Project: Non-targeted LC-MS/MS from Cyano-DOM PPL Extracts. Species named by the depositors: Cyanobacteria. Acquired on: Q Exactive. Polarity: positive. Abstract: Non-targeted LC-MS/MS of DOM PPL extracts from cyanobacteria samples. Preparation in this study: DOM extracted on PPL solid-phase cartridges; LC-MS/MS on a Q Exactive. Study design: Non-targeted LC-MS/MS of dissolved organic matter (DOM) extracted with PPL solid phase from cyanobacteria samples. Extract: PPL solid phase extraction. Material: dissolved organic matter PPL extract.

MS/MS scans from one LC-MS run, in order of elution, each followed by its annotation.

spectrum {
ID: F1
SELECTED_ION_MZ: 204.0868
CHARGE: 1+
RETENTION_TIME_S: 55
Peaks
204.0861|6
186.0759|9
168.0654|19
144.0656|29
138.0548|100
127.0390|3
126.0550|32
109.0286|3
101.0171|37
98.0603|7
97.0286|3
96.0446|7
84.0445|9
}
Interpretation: Level 2: N-acetylglucosamine | C8H15NO6 | [M+H-H2O]+ | C1(O)OC(CO)C(O)C(O)C1N=C(C)O Ambiguous: N-Acetyl-D-Mannosamine (CC(=O)NC(C=O)C(O)C(O)C(O)CO) fits too. Compound class: Organooxygen compounds.
Peaks:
- 84.0445 C4H6NO+
- 96.0446 C5H6NO+
- 97.0286 C5H5O2+
- 98.0603 C5H8NO+
- 109.0286 C6H5O2+ loss of C2H9NO3
- 126.0550 C6H8NO2+ loss of C2H6O3
- 127.0390 C6H7O3+ loss of C2H7NO2
- 138.0548 C7H8NO2+ loss of CH6O3
- 144.0656 C6H10NO3+ loss of C2H4O2
- 168.0654 C8H10NO3+ loss of 2 H2O
- 186.0759 C8H12NO4+ loss of H2O
- 204.0861 C8H14NO5+ precursor

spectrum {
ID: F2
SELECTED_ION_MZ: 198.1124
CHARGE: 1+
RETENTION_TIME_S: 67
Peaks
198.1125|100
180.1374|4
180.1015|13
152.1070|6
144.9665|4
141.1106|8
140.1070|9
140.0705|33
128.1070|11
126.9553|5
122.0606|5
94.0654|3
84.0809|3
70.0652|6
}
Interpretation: C10H16NO3+; most likely C10H15NO3 as [M+H]+. No structure assigned. (p = 0.76).
Peaks:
- 70.0652 C4H8N+
- 84.0809 C5H10N+
- 94.0654 C6H8N+
- 122.0606 C7H8NO+ loss of C3H8O2
- 128.1070 C7H14NO+ loss of C3H2O2
- 140.0705 C7H10NO2+ loss of C3H6O
- 140.1070 C8H14NO+ loss of C2H2O2
- 152.1070 C9H14NO+ loss of CH2O2
- 180.1015 C10H14NO2+ loss of H2O
- 198.1125 C10H16NO3+ precursor
Structure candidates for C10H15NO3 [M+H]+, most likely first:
- 1-[(Z)-4-oxopent-2-en-2-yl]pyrrolidine-2-carboxylic acid, CC(=O)C=C(C)N1CCCC1C(=O)O (0.10)
- other (0.90)

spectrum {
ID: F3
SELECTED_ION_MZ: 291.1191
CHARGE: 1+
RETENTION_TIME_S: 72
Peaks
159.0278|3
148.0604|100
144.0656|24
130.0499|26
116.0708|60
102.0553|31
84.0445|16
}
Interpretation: Composition C11H19N2O7+; not identified further. Class: Carboxylic acids and derivatives. (p = 1.00).
Peaks:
- 84.0445 C4H6NO+
- 102.0553 C4H8NO2+
- 116.0708 C5H10NO2+
- 130.0499 C5H8NO3+
- 144.0656 C6H10NO3+
- 148.0604 C5H10NO4+
